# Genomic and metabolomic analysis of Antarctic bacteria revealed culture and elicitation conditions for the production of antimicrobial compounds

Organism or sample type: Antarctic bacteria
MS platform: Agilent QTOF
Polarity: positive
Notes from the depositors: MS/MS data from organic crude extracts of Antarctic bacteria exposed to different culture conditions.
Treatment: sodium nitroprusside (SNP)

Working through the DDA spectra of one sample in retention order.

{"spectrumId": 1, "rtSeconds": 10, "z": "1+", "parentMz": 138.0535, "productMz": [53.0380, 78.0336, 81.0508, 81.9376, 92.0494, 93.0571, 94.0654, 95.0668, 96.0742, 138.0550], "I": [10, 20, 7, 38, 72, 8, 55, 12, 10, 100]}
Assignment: The ion is C7H8NO2+. Confidence 1.00.
Annotated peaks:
  53.0380 = C4H5+
  78.0336 = C5H4N+
  92.0494 = C6H6N+
  94.0654 = C6H8N+
  138.0550 = C7H8NO2+ (precursor)

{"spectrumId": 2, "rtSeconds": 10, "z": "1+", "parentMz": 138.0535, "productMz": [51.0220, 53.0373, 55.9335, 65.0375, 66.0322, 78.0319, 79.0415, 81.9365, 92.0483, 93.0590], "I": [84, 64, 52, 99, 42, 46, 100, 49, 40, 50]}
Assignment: Best ion formula, uncertain: C7H8NO2+. Confidence 0.64.
Annotated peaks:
  51.0220 = C4H3+
  53.0373 = C4H5+
  65.0375 = C5H5+
  66.0322 = C4H4N+
  78.0319 = C5H4N+
  92.0483 = C6H6N+

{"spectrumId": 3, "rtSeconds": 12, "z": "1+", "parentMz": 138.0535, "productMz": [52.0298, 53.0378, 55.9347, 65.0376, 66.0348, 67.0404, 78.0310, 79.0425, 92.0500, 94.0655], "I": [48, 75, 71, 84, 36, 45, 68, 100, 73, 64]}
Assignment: The ion is C7H8NO2+. Class: Pyridines and derivatives. Confidence 1.00.
Annotated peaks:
  53.0378 = C4H5+
  65.0376 = C5H5+
  66.0348 = C4H4N+
  92.0500 = C6H6N+
  94.0655 = C6H8N+

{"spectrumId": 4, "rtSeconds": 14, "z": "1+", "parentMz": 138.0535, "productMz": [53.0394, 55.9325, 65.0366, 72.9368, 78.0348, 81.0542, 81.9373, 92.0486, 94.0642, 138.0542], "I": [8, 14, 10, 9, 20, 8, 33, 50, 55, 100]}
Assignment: The ion is C7H8NO2+. Confidence 1.00.
Annotated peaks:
  53.0394 = C4H5+
  78.0348 = C5H4N+
  92.0486 = C6H6N+
  94.0642 = C6H8N+
  138.0542 = C7H8NO2+ (precursor)

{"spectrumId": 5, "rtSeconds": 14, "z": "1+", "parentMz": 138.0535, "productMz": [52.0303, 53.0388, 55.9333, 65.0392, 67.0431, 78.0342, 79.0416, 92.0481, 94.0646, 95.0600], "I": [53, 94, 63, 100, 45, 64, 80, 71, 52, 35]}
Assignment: The ion is C7H8NO2+. Confidence 1.00.
Annotated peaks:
  53.0388 = C4H5+
  65.0392 = C5H5+
  78.0342 = C5H4N+
  92.0481 = C6H6N+
  94.0646 = C6H8N+
